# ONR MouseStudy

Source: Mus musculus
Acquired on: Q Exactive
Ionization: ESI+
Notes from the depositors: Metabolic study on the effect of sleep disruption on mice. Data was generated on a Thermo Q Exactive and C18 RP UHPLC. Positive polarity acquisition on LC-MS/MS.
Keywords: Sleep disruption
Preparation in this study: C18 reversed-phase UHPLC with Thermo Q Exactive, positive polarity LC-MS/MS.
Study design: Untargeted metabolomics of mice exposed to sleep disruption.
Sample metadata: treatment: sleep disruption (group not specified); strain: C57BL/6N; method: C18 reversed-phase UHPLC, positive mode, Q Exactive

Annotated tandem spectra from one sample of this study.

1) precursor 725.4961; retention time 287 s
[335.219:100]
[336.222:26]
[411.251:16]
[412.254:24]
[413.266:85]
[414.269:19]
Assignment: Unassigned.

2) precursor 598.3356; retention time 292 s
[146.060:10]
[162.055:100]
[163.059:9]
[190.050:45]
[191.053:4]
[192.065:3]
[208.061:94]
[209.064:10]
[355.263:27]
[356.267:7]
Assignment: No annotation.

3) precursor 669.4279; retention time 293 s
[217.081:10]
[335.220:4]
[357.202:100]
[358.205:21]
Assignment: Unassigned.

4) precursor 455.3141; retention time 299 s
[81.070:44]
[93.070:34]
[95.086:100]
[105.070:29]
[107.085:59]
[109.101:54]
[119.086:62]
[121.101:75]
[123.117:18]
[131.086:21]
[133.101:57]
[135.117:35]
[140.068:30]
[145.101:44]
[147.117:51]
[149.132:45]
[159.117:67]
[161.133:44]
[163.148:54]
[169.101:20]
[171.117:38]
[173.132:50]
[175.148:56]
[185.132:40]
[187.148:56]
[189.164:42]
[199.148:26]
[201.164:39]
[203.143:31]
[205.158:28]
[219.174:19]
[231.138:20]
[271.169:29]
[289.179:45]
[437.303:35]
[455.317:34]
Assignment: Level 3: related to the [M+H-H2O]+ ion of terpestacin, CC1=CCC2(C)C(=O)C(O)=C(C(C)CO)C2CC=C(C)C(O)CCC(C)=CCC1, with +C4H6O (+70.0419 Da). That gives C29H43O4+. The link is tentative.
Peak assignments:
- 455.317 C29H43O4+ (precursor)
- 437.303 C29H41O3+ loss of H2O
- 231.138 C15H19O2+
- 219.174 C15H23O+
- 205.158 C14H21O+
- 203.143 C14H19O+
- 201.164 C15H21+
- 189.164 C14H21+
- 187.148 C14H19+
- 185.132 C14H17+
- 173.132 C13H17+
- 163.148 C12H19+
- 161.133 C12H17+
- 159.117 C12H15+
- 149.132 C11H17+
- 147.117 C11H15+
- 145.101 C11H13+
- 135.117 C10H15+
- 123.117 C9H15+
- 119.086 C9H11+
- 109.101 C8H13+
- 107.085 C8H11+
- 105.070 C8H9+
- 95.086 C7H11+
- 93.070 C7H9+
- 81.070 C6H9+

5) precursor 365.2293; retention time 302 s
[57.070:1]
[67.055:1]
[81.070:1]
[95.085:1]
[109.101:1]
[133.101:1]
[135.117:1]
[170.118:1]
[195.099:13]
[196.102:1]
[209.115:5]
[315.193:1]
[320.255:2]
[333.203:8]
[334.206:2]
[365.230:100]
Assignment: Ion C19H34NaO5+, likely [M+Na]+ of C19H34O5; structure open. (p = 0.99).
Peak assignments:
- 365.230 C19H34NaO5+ (precursor)
- 333.203 C18H30NaO4+ loss of CH4O
- 209.115 C10H18NaO3+
- 195.099 C9H16NaO3+
- 135.117 C10H15+
- 109.101 C8H13+
- 95.085 C7H11+
- 81.070 C6H9+
- 67.055 C5H7+
- 57.070 C4H9+

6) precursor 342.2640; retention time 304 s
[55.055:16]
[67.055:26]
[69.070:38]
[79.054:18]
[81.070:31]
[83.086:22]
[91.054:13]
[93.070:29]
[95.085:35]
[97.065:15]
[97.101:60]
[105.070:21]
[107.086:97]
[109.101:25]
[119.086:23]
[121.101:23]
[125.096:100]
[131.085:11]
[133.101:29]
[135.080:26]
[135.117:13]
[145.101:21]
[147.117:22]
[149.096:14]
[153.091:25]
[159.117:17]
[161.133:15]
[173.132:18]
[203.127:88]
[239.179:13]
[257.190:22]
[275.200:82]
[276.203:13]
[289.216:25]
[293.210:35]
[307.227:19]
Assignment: Ion C19H36NO4+, likely [M+NH4]+ of C19H32O4; structure open. (p = 0.96).
Peak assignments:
- 307.227 C19H31O3+ loss of H2O + NH3
- 293.210 C18H29O3+ loss of CH7NO
- 289.216 C19H29O2+ loss of 2 H2O + NH3
- 275.200 C18H27O2+ loss of CH9NO2
- 257.190 C18H25O+ loss of CH11NO3
- 239.179 C18H23+
- 203.127 C10H19O4+
- 173.132 C13H17+
- 161.133 C12H17+
- 159.117 C12H15+
- 153.091 C9H13O2+
- 149.096 C10H13O+
- 147.117 C11H15+
- 145.101 C11H13+
- 135.117 C10H15+
- 135.080 C9H11O+
- 131.085 C10H11+
- 125.096 C8H13O+
- 119.086 C9H11+
- 109.101 C8H13+
- 107.086 C8H11+
- 105.070 C8H9+
- 97.101 C7H13+
- 97.065 C6H9O+
- 95.085 C7H11+
- 93.070 C7H9+
- 91.054 C7H7+
- 83.086 C6H11+
- 81.070 C6H9+
- 79.054 C6H7+
- 69.070 C5H9+
- 67.055 C5H7+
- 55.055 C4H7+

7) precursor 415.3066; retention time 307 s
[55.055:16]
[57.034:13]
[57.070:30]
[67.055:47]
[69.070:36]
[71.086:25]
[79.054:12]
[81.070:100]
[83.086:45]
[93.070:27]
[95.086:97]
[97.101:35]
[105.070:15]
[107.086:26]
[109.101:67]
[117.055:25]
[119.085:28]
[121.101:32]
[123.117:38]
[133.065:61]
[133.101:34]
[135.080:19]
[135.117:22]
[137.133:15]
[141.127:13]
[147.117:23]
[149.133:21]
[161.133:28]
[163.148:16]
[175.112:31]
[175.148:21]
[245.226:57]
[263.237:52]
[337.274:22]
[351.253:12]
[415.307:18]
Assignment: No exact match. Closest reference: Nephromopsic acid, CCCCCCCCCCCCCC1OC(=O)C(C)C1C(=O)O ([M+CH3OH+H]+ 359.2792), shifted by +56.0262 (+C3H4O). That gives C22H38O5 ([M+CH3OH+H]+). Treat the relationship as a lead only.
Peak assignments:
- 415.307 C23H43O6+ (precursor)
- 337.274 C21H37O3+ loss of C2H6O3
- 263.237 C18H31O+
- 175.148 C13H19+
- 175.112 C12H15O+
- 161.133 C12H17+
- 149.133 C11H17+
- 147.117 C11H15+
- 137.133 C10H17+
- 135.117 C10H15+
- 135.080 C9H11O+
- 123.117 C9H15+
- 119.085 C9H11+
- 109.101 C8H13+
- 107.086 C8H11+
- 105.070 C8H9+
- 97.101 C7H13+
- 95.086 C7H11+
- 93.070 C7H9+
- 83.086 C6H11+
- 81.070 C6H9+
- 79.054 C6H7+
- 71.086 C5H11+
- 69.070 C5H9+
- 67.055 C5H7+
- 57.070 C4H9+
- 55.055 C4H7+

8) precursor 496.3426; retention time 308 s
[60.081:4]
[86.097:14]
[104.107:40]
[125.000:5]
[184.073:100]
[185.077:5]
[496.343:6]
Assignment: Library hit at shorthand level: LPC 16:0 | C24H50NO7P | [M+H]+.
Peak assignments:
- 496.343 C24H51NO7P+ (precursor)
- 184.073 C5H15NO4P+
- 125.000 C2H6O4P+
- 104.107 C5H14NO+
- 86.097 C5H12N+
- 60.081 C3H10N+

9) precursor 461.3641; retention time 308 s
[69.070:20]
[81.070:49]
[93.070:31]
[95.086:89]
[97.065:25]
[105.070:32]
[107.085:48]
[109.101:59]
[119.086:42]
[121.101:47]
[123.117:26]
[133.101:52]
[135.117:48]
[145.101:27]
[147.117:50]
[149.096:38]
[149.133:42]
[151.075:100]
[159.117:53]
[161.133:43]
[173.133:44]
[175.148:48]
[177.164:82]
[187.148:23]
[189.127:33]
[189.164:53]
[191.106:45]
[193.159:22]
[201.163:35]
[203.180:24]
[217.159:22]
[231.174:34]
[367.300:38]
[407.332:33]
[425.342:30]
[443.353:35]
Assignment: Ion C29H49O4+, likely [M+H]+ of C29H48O4; structure open. (p = 0.77).
Peak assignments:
- 443.353 C29H47O3+ loss of H2O
- 425.342 C29H45O2+ loss of 2 H2O
- 407.332 C29H43O+ loss of 3 H2O
- 367.300 C26H39O+ loss of C3H10O3
- 231.174 C16H23O+
- 217.159 C15H21O+
- 203.180 C15H23+
- 201.163 C15H21+
- 193.159 C13H21O+
- 191.106 C12H15O2+
- 189.164 C14H21+
- 189.127 C13H17O+
- 187.148 C14H19+
- 177.164 C13H21+
- 175.148 C13H19+
- 173.133 C13H17+
- 161.133 C12H17+
- 159.117 C12H15+
- 151.075 C9H11O2+
- 149.133 C11H17+
- 149.096 C10H13O+
- 147.117 C11H15+
- 145.101 C11H13+
- 135.117 C10H15+
- 123.117 C9H15+
- 119.086 C9H11+
- 109.101 C8H13+
- 107.085 C8H11+
- 105.070 C8H9+
- 97.065 C6H9O+
- 95.086 C7H11+
- 93.070 C7H9+
- 81.070 C6H9+
- 69.070 C5H9+

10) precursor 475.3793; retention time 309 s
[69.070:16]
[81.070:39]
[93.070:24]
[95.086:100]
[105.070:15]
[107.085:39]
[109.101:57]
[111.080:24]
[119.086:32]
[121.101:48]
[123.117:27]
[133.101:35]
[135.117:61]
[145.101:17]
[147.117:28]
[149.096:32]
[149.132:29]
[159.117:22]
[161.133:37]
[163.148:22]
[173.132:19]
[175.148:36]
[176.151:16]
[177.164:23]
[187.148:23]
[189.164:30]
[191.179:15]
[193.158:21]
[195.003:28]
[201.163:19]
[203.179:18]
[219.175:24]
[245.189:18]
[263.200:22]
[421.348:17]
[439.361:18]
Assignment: The ion is C30H51O4+. Likely class: Prenol lipids. (p = 1.00).
Peak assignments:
- 421.348 C30H45O+ loss of 3 H2O
- 263.200 C17H27O2+
- 245.189 C17H25O+
- 219.175 C15H23O+
- 203.179 C15H23+
- 201.163 C15H21+
- 193.158 C13H21O+
- 191.179 C14H23+
- 189.164 C14H21+
- 187.148 C14H19+
- 177.164 C13H21+
- 175.148 C13H19+
- 173.132 C13H17+
- 163.148 C12H19+
- 161.133 C12H17+
- 159.117 C12H15+
- 149.132 C11H17+
- 149.096 C10H13O+
- 147.117 C11H15+
- 145.101 C11H13+
- 135.117 C10H15+
- 123.117 C9H15+
- 119.086 C9H11+
- 111.080 C7H11O+
- 109.101 C8H13+
- 107.085 C8H11+
- 105.070 C8H9+
- 95.086 C7H11+
- 93.070 C7H9+
- 81.070 C6H9+
- 69.070 C5H9+
